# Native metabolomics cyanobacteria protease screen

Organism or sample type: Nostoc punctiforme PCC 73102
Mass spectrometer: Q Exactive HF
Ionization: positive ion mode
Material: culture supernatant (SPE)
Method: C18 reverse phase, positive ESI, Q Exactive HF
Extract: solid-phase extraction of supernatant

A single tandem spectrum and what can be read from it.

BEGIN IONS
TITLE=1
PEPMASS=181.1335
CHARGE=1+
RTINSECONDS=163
70.0656 5 C4H8N+ (loss of C6H9NO)
95.0607 2
98.0605 55 C5H8NO+ (loss of C5H9N)
106.9732 2
107.0855 3
115.9702 4
116.0359 2
121.0646 2
121.0773 2
121.1011 3
123.0555 26 C6H7N2O+ (loss of C4H10)
138.9863 5
139.1230 76 C8H15N2+ (loss of C2H2O)
140.1070 100 C8H14NO+ (loss of C2H3N)
163.1113 4
172.9938 3
181.1347 44 C10H17N2O+ precursor
END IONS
Composition C10H17N2O+; not identified further. (p = 1.00)
